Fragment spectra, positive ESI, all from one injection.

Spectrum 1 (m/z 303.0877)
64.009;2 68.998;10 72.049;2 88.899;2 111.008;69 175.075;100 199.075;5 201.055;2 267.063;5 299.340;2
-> Ion C16H15O6+, likely [M+H]+ of C16H14O6; structure open. RT 27.6 min.
Ranked candidates for C16H14O6 [M+H]+: CC1(O)CC(=O)c2c(Cc3cc(O)cc(=O)o3)cccc2O1 (16%); EM18, CC1(O)CC(=O)c2c(O)cccc2C1c1cc(=O)cc(O)o1 (14%); Mutactin, Cc1cc(O)c2c(c1-c1cc(=O)cc(O)o1)CC(O)CC2=O (5%); Cc1cccc2c1C(=O)CC(O)(Cc1cc(=O)cc(O)o1)O2 (in silico) (3%); other (62%)
Fragment ions: 267.063 = C16H11O4+; 199.075 = C13H11O2+; 175.075 = C11H11O2+; 111.008 = C5H3O3+; 68.998 = C3HO2+

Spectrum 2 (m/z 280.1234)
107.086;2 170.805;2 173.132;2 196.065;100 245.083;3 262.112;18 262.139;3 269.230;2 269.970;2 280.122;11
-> Ion C12H18N5OS+, likely [M+H]+ of C12H17N5OS; structure open. RT 30.9 min.
Ranked candidates for C12H17N5OS [M+H]+: CSc1nc(NCC=C(C)CO)c2c(ncn2C)n1 (19%); CSc1nc(NCC=C(C)CO)c2ncn(C)c2n1 (in silico) (6%); CSc1nc(N(C)CC=C(C)CO)c2[nH]cnc2n1 (in silico) (4%); other (71%)
Fragment ions: 280.122 = C12H18N5OS+ precursor; 262.112 = C12H16N5S+; 196.065 = C7H10N5S+

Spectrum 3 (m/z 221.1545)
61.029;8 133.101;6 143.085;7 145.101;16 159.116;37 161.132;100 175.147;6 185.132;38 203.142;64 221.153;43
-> The ion is C14H21O2+. RT 31.5 min.
Fragment ions: 221.153 = C14H21O2+ precursor; 203.142 = C14H19O+; 185.132 = C14H17+; 175.147 = C13H19+; 161.132 = C12H17+; 159.116 = C12H15+; 145.101 = C11H13+; 143.085 = C11H11+; 133.101 = C10H13+; 61.029 = C2H5O2+

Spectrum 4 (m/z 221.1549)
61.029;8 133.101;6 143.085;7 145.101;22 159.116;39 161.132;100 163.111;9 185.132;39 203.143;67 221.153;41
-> The ion is C14H21O2+. RT 32.1 min.
Fragment ions: 221.153 = C14H21O2+ precursor; 203.143 = C14H19O+; 185.132 = C14H17+; 163.111 = C11H15O+; 161.132 = C12H17+; 159.116 = C12H15+; 145.101 = C11H13+; 143.085 = C11H11+; 133.101 = C10H13+; 61.029 = C2H5O2+

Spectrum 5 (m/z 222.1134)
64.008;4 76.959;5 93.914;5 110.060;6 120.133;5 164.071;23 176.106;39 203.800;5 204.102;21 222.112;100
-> Ion C12H16NO3+, likely [M+H]+ of C12H15NO3; structure open. RT 27.7 min.
Fragment ions: 222.112 = C12H16NO3+ precursor; 204.102 = C12H14NO2+; 176.106 = C11H14NO+; 164.071 = C9H10NO2+; 110.060 = C6H8NO+

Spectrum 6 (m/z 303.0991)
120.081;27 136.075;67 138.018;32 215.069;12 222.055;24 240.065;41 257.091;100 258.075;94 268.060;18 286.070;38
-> Ion C15H15N2O5+, likely [M+H]+ of C15H14N2O5; structure open. RT 29.9 min.
Fragment ions: 286.070 = C15H12NO5+; 268.060 = C15H10NO4+; 258.075 = C14H12NO4+; 257.091 = C14H13N2O3+; 240.065 = C14H10NO3+; 222.055 = C14H8NO2+; 215.069 = C13H11O3+; 138.018 = C6H4NO3+; 136.075 = C8H10NO+; 120.081 = C8H10N+

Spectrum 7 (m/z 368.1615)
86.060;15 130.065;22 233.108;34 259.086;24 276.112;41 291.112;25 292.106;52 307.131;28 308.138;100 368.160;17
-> Ion C20H22N3O4+, likely [M+H]+ of C20H21N3O4; structure open. RT 28.3 min.
Fragment ions: 368.160 = C20H22N3O4+ precursor; 308.138 = C18H18N3O2+; 292.106 = C17H14N3O2+; 291.112 = C18H15N2O2+; 276.112 = C17H14N3O+; 259.086 = C17H11N2O+; 233.108 = C16H13N2+; 130.065 = C9H8N+; 86.060 = C4H8NO+

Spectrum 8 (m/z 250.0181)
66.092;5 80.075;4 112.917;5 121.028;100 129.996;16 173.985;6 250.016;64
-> Ion C11H8NO4S+, likely [M+H]+ of C11H7NO4S; structure open. RT 27.3 min.
Ranked candidates for C11H7NO4S [M+H]+: O=C(O)c1csc(C(=O)c2ccc(O)cc2)n1 (in silico) (8%); O=C(O)c1csc(C(=O)c2ccccc2O)n1 (in silico) (4%); other (88%)
Fragment ions: 250.016 = C11H8NO4S+ precursor; 173.985 = C5H4NO4S+; 129.996 = C4H4NO2S+; 121.028 = C7H5O2+

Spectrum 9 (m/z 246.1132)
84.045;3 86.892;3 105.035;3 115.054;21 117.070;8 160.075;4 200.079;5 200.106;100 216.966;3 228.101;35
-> The ion is C14H16NO3+. RT 29.1 min.
Fragment ions: 228.101 = C14H14NO2+; 200.106 = C13H14NO+; 160.075 = C10H10NO+; 117.070 = C9H9+; 115.054 = C9H7+

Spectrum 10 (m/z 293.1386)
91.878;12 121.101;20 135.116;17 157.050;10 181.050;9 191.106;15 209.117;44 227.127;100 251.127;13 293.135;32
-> Ion C16H21O5+, likely [M+H]+ of C16H20O5; structure open. RT 30.8 min.
Fragment ions: 293.135 = C16H21O5+ precursor; 251.127 = C14H19O4+; 227.127 = C12H19O4+; 209.117 = C12H17O3+; 191.106 = C12H15O2+; 181.050 = C9H9O4+; 157.050 = C7H9O4+; 135.116 = C10H15+; 121.101 = C9H13+

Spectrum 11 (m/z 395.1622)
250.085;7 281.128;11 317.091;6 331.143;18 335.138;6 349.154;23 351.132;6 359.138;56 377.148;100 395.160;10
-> Ion C22H23N2O5+, likely [M+H]+ of C22H22N2O5; structure open. RT 29.9 min.
Fragment ions: 395.160 = C22H23N2O5+ precursor; 377.148 = C22H21N2O4+; 359.138 = C22H19N2O3+; 351.132 = C20H19N2O4+; 349.154 = C21H21N2O3+; 335.138 = C20H19N2O3+; 331.143 = C21H19N2O2+; 317.091 = C19H13N2O3+; 281.128 = C17H17N2O2+; 250.085 = C16H12NO2+

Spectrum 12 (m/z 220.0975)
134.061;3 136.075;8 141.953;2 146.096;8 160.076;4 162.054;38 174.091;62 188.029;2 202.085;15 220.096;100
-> The ion is C12H14NO3+. RT 26.2 min.
Fragment ions: 220.096 = C12H14NO3+ precursor; 202.085 = C12H12NO2+; 174.091 = C11H12NO+; 162.054 = C9H8NO2+; 160.076 = C10H10NO+; 146.096 = C10H12N+; 136.075 = C8H10NO+; 134.061 = C8H8NO+

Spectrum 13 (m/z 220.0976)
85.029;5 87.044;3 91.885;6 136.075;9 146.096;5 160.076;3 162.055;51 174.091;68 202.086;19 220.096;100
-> The ion is C12H14NO3+. RT 27.1 min.
Fragment ions: 220.096 = C12H14NO3+ precursor; 202.086 = C12H12NO2+; 174.091 = C11H12NO+; 162.055 = C9H8NO2+; 160.076 = C10H10NO+; 146.096 = C10H12N+; 136.075 = C8H10NO+; 87.044 = C4H7O2+; 85.029 = C4H5O2+

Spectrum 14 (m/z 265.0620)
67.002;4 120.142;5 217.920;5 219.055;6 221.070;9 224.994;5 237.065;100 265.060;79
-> Ion C15H9N2O3+, likely [M+H]+ of C15H8N2O3; structure open. RT 27.7 min.
Ranked candidates for C15H8N2O3 [M+H]+: O=C(O)c1cc2c3ccccc3n3c(=O)ccc(n1)c23 (43%); O=C1C(O)=Cc2ccnc3c2c1nc1ccc(O)cc13 (14%); other (43%)
Fragment ions: 265.060 = C15H9N2O3+ precursor; 237.065 = C14H9N2O2+; 221.070 = C14H9N2O+

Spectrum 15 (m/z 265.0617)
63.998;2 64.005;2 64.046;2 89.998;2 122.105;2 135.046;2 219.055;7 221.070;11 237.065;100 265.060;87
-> Ion C15H9N2O3+, likely [M+H]+ of C15H8N2O3; structure open. RT 28.1 min.
Ranked candidates for C15H8N2O3 [M+H]+: O=C(O)c1cc2c3ccccc3n3c(=O)ccc(n1)c23 (43%); O=C1C(O)=Cc2ccnc3c2c1nc1ccc(O)cc13 (14%); other (43%)
Fragment ions: 265.060 = C15H9N2O3+ precursor; 237.065 = C14H9N2O2+; 221.070 = C14H9N2O+

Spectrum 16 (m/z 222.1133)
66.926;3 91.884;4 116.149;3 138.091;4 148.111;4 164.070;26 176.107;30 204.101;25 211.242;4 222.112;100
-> Ion C12H16NO3+, likely [M+H]+ of C12H15NO3; structure open. RT 28.3 min.
Fragment ions: 222.112 = C12H16NO3+ precursor; 204.101 = C12H14NO2+; 176.107 = C11H14NO+; 164.070 = C9H10NO2+; 148.111 = C10H14N+; 138.091 = C8H12NO+

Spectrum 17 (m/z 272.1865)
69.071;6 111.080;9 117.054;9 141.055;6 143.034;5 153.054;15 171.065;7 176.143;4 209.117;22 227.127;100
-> The ion is C14H26NO4+. RT 27.8 min.
Fragment ions: 227.127 = C12H19O4+; 209.117 = C12H17O3+; 176.143 = C12H18N+; 171.065 = C8H11O4+; 143.034 = C6H7O4+; 141.055 = C7H9O3+; 117.054 = C5H9O3+; 111.080 = C7H11O+; 69.071 = C5H9+

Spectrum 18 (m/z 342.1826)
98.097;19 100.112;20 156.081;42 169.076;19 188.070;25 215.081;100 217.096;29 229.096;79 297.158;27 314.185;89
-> Ion C19H24N3O3+, likely [M+H]+ of C19H23N3O3; structure open. RT 30.1 min.
Fragment ions: 314.185 = C18H24N3O2+; 297.158 = C18H21N2O2+; 229.096 = C13H13N2O2+; 217.096 = C12H13N2O2+; 215.081 = C12H11N2O2+; 188.070 = C11H10NO2+; 169.076 = C11H9N2+; 156.081 = C11H10N+; 100.112 = C6H14N+; 98.097 = C6H12N+

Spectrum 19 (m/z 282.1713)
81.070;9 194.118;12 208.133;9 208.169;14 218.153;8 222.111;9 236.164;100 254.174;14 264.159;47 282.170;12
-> Ion C15H24NO4+, likely [M+H]+ of C15H23NO4; structure open. RT 32.2 min.
Ranked candidates for C15H23NO4 [M+H]+: Cycloheximide, CC1CC(C)C(=O)C(C(O)CC2CC(=O)NC(=O)C2)C1 (18%); 11-azaartemisinin, CC1CCC2C(C)C(O)=NC3OC4(C)CCC1C32OO4 (11%); CC1CCC2CC(=O)N(C)C3OC4(C)CCC1C23OO4 (9%); other (62%)
Fragment ions: 282.170 = C15H24NO4+ precursor; 264.159 = C15H22NO3+; 254.174 = C14H24NO3+; 236.164 = C14H22NO2+; 222.111 = C12H16NO3+; 218.153 = C14H20NO+; 208.169 = C13H22NO+; 208.133 = C12H18NO2+; 194.118 = C11H16NO2+; 81.070 = C6H9+

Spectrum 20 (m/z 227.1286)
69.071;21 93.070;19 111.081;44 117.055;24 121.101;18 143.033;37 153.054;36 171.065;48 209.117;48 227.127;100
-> The ion is C12H19O4+. RT 27.8 min.
Fragment ions: 227.127 = C12H19O4+ precursor; 209.117 = C12H17O3+; 171.065 = C8H11O4+; 153.054 = C8H9O3+; 143.033 = C6H7O4+; 121.101 = C9H13+; 117.055 = C5H9O3+; 111.081 = C7H11O+; 93.070 = C7H9+; 69.071 = C5H9+

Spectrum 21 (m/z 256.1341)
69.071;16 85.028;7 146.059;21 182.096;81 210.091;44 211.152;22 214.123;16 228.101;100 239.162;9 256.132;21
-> The ion is C16H18NO2+. RT 31.5 min.
Fragment ions: 256.132 = C16H18NO2+ precursor; 228.101 = C14H14NO2+; 214.123 = C14H16NO+; 210.091 = C14H12NO+; 182.096 = C13H12N+; 146.059 = C9H8NO+; 85.028 = C4H5O2+; 69.071 = C5H9+

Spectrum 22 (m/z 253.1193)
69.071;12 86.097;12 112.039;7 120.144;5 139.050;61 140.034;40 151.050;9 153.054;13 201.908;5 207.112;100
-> Ion C12H17N2O4+, likely [M+H]+ of C12H16N2O4; structure open. RT 31.2 min.
Ranked candidates for C12H16N2O4 [M+H]+: CCC(C)C(NC(=O)c1ncccc1O)C(=O)O (44%); CCC(C)C(NC(=O)c1ccc[nH]c1=O)C(=O)O (4%); other (52%)
Fragment ions: 207.112 = C11H15N2O2+; 153.054 = C8H9O3+; 151.050 = C7H7N2O2+; 140.034 = C6H6NO3+; 139.050 = C6H7N2O2+; 112.039 = C5H6NO2+; 86.097 = C5H12N+; 69.071 = C5H9+

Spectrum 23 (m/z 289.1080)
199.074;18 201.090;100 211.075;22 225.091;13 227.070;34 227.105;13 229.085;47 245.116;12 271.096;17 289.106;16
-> The ion is C16H17O5+. RT 28.2 min.
Ranked candidates for C16H16O5 [M+H]+: 5-Deoxodihydrokalafungin, CC1OC(CC(=O)O)CC2=C1C(=O)c1c(O)cccc1C2 (18%); other (82%)
Fragment ions: 289.106 = C16H17O5+ precursor; 271.096 = C16H15O4+; 245.116 = C15H17O3+; 229.085 = C14H13O3+; 227.105 = C15H15O2+; 227.070 = C14H11O3+; 225.091 = C15H13O2+; 211.075 = C14H11O2+; 201.090 = C13H13O2+; 199.074 = C13H11O2+

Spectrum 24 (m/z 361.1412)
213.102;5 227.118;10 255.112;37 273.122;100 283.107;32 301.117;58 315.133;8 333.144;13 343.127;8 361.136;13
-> Ion C18H21N2O6+, likely [M+H]+ of C18H20N2O6; structure open. RT 29.8 min.
Ranked candidates for C18H20N2O6 [M+H]+: CC1=C(CCC(=O)O)C(=Cc2[nH]c(C=O)c(C)c2CCC(=O)O)NC1=O (in silico) (9%); Cc1c(-c2[nH]c(C=O)c(CCC(=O)O)c2C)[nH]c(C=O)c1CCC(=O)O (in silico) (3%); Cc1c(C=O)[nH]c(-c2[nH]c(C=O)c(C)c2CCC(=O)O)c1CCC(=O)O (in silico) (3%); other (85%)
Fragment ions: 361.136 = C18H21N2O6+ precursor; 343.127 = C18H19N2O5+; 333.144 = C17H21N2O5+; 315.133 = C17H19N2O4+; 301.117 = C16H17N2O4+; 283.107 = C16H15N2O3+; 273.122 = C15H17N2O3+; 255.112 = C15H15N2O2+; 227.118 = C14H15N2O+; 213.102 = C13H13N2O+

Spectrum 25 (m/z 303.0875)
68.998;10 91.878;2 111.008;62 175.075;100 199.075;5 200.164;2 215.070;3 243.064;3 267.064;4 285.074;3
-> Ion C16H15O6+, likely [M+H]+ of C16H14O6; structure open. RT 26.4 min.
Ranked candidates for C16H14O6 [M+H]+: CC1(O)CC(=O)c2c(Cc3cc(O)cc(=O)o3)cccc2O1 (16%); EM18, CC1(O)CC(=O)c2c(O)cccc2C1c1cc(=O)cc(O)o1 (14%); Mutactin, Cc1cc(O)c2c(c1-c1cc(=O)cc(O)o1)CC(O)CC2=O (5%); Cc1cccc2c1C(=O)CC(O)(Cc1cc(=O)cc(O)o1)O2 (in silico) (3%); other (62%)
Fragment ions: 267.064 = C16H11O4+; 199.075 = C13H11O2+; 175.075 = C11H11O2+; 111.008 = C5H3O3+; 68.998 = C3HO2+

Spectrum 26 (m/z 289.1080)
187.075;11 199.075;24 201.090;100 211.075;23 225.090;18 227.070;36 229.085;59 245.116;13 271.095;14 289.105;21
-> The ion is C16H17O5+. RT 29.1 min.
Fragment ions: 289.105 = C16H17O5+ precursor; 271.095 = C16H15O4+; 245.116 = C15H17O3+; 229.085 = C14H13O3+; 227.070 = C14H11O3+; 225.090 = C15H13O2+; 211.075 = C14H11O2+; 201.090 = C13H13O2+; 199.075 = C13H11O2+; 187.075 = C12H11O2+

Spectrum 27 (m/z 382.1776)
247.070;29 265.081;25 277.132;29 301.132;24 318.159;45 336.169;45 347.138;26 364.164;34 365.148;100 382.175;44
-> Ion C21H24N3O4+, likely [M+H]+ of C21H23N3O4; structure open. RT 27.2 min.
Fragment ions: 382.175 = C21H24N3O4+ precursor; 365.148 = C21H21N2O4+; 364.164 = C21H22N3O3+; 347.138 = C21H19N2O3+; 336.169 = C20H22N3O2+; 318.159 = C20H20N3O+; 301.132 = C20H17N2O+; 277.132 = C18H17N2O+; 247.070 = C12H11N2O4+

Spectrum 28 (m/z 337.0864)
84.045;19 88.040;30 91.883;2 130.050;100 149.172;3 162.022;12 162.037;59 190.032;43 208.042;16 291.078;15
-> Ion C15H17N2O5S+, likely [M+H]+ of C15H16N2O5S; structure open. RT 28.8 min.
Fragment ions: 291.078 = C14H15N2O3S+; 208.042 = C10H10NO2S+; 190.032 = C10H8NOS+; 162.037 = C9H8NS+; 162.022 = C5H8NO3S+; 130.050 = C5H8NO3+; 88.040 = C3H6NO2+; 84.045 = C4H6NO+

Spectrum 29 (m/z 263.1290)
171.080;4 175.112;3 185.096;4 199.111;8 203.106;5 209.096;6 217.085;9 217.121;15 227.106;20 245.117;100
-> Ion C15H19O4+, likely [M+H]+ of C15H18O4; structure open. RT 31.9 min.
Fragment ions: 245.117 = C15H17O3+; 227.106 = C15H15O2+; 217.121 = C14H17O2+; 217.085 = C13H13O3+; 209.096 = C15H13O+; 203.106 = C13H15O2+; 199.111 = C14H15O+; 171.080 = C12H11O+

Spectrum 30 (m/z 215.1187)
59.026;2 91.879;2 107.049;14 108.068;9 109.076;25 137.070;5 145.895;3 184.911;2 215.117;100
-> Ion C13H15N2O+, likely [M+H]+ of C13H14N2O; structure open. RT 27.1 min.
Ranked candidates for C13H14N2O [M+H]+: 2-(2-amino-4-pyridinyl)-1-phenylethanol, Nc1cc(CC(O)c2ccccc2)ccn1 (5%); (3,4-diaminophenyl)-phenylmethanol, Nc1ccc(C(O)c2ccccc2)cc1N (5%); 2-[(4-aminoanilino)methyl]phenol, Nc1ccc(NCc2ccccc2O)cc1 (4%); other (86%)
Fragment ions: 215.117 = C13H15N2O+ precursor; 137.070 = C7H9N2O+; 109.076 = C6H9N2+; 107.049 = C7H7O+

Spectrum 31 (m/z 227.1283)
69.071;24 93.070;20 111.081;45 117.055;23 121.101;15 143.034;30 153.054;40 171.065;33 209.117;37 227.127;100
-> The ion is C12H19O4+. RT 26.7 min.
Fragment ions: 227.127 = C12H19O4+ precursor; 209.117 = C12H17O3+; 171.065 = C8H11O4+; 153.054 = C8H9O3+; 143.034 = C6H7O4+; 121.101 = C9H13+; 117.055 = C5H9O3+; 111.081 = C7H11O+; 93.070 = C7H9+; 69.071 = C5H9+

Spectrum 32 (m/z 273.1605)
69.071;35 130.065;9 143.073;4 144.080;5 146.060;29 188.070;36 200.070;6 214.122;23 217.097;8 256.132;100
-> Ion C16H21N2O2+, likely [M+H]+ of C16H20N2O2; structure open. RT 31.2 min.
Ranked candidates for C16H20N2O2 [M+H]+: CC(C)=CCc1cccc2[nH]cc(CC(N)C(=O)O)c12 (20%); R-n-dmat, C=CC(C)(C)n1cc(CC(N)C(=O)O)c2ccccc21 (12%); 2-amino-3-[1-(3-methylbut-2-enyl)indol-3-yl]propanoic acid, CC(C)=CCn1cc(CC(N)C(=O)O)c2ccccc21 (4%); 7-(3-methylbut-2-enyl)-tryptophan, CC(C)=CCc1cccc2c(CC(N)C(=O)O)c[nH]c12 (4%); CC(C)=CCc1ccc2c(CC(N)C(=O)O)c[nH]c2c1 (4%); other (56%)
Fragment ions: 256.132 = C16H18NO2+; 217.097 = C12H13N2O2+; 214.122 = C14H16NO+; 200.070 = C12H10NO2+; 188.070 = C11H10NO2+; 146.060 = C9H8NO+; 144.080 = C10H10N+; 130.065 = C9H8N+; 69.071 = C5H9+

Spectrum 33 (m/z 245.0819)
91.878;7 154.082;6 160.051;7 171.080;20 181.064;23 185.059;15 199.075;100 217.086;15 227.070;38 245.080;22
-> The ion is C14H13O4+. RT 29.1 min.
Fragment ions: 245.080 = C14H13O4+ precursor; 227.070 = C14H11O3+; 217.086 = C13H13O3+; 199.075 = C13H11O2+; 185.059 = C12H9O2+; 181.064 = C13H9O+; 171.080 = C12H11O+

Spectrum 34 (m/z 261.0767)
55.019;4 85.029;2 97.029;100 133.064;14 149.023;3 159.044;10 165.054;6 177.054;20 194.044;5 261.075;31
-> Ion C14H13O5+, likely [M+H]+ of C14H12O5; structure open. RT 25.3 min.
Fragment ions: 261.075 = C14H13O5+ precursor; 177.054 = C10H9O3+; 165.054 = C9H9O3+; 159.044 = C10H7O2+; 133.064 = C9H9O+; 97.029 = C5H5O2+

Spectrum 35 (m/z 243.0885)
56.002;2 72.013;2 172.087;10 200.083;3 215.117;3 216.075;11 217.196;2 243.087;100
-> C12H10N4O2, seen as [M+H]+; assigned to lumichrome, Cc1cc2nc3[nH]c(=O)[nH]c(=O)c3nc2cc1C. RT 24.2 min.
Ranked candidates for C12H10N4O2 [M+H]+: lumichrome, Cc1cc2nc3[nH]c(=O)[nH]c(=O)c3nc2cc1C (90%); other (10%)
Fragment ions: 243.087 = C12H11N4O2+ precursor; 216.075 = C11H10N3O2+; 200.083 = C11H10N3O+; 172.087 = C10H10N3+

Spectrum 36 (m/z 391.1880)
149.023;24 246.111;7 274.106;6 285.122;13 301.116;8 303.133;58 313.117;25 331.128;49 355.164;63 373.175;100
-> Ion C20H27N2O6+, likely [M+H]+ of C20H26N2O6; structure open. RT 31.8 min.
Fragment ions: 373.175 = C20H25N2O5+; 355.164 = C20H23N2O4+; 331.128 = C17H19N2O5+; 313.117 = C17H17N2O4+; 303.133 = C16H19N2O4+; 301.116 = C16H17N2O4+; 285.122 = C16H17N2O3+; 274.106 = C15H16NO4+; 246.111 = C14H16NO3+; 149.023 = C8H5O3+

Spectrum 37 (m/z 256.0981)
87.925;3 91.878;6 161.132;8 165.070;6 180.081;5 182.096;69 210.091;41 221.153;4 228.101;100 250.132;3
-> Ion C15H14NO3+, likely [M+H]+ of C15H13NO3; structure open. RT 32.2 min.
Ranked candidates for C15H13NO3 [M+H]+: O=Cc1ccc2n1C(Cc1ccccc1)C(=O)OC2 (31%); other (69%)
Fragment ions: 228.101 = C14H14NO2+; 210.091 = C14H12NO+; 182.096 = C13H12N+; 180.081 = C13H10N+; 165.070 = C13H9+

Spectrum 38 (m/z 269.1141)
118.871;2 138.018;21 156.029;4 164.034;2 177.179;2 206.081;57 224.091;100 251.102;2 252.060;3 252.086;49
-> Ion C12H17N2O5+, likely [M+H]+ of C12H16N2O5; structure open. RT 29.2 min.
Fragment ions: 252.086 = C12H14NO5+; 224.091 = C11H14NO4+; 206.081 = C11H12NO3+; 138.018 = C6H4NO3+

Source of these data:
Species: Streptomyces coelicolor
Mass spectrometer: Diones UltiMate 3000
Study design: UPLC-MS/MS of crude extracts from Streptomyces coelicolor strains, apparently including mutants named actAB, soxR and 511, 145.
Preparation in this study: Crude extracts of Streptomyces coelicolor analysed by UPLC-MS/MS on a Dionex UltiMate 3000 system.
Study: Streptomyces data August 2019
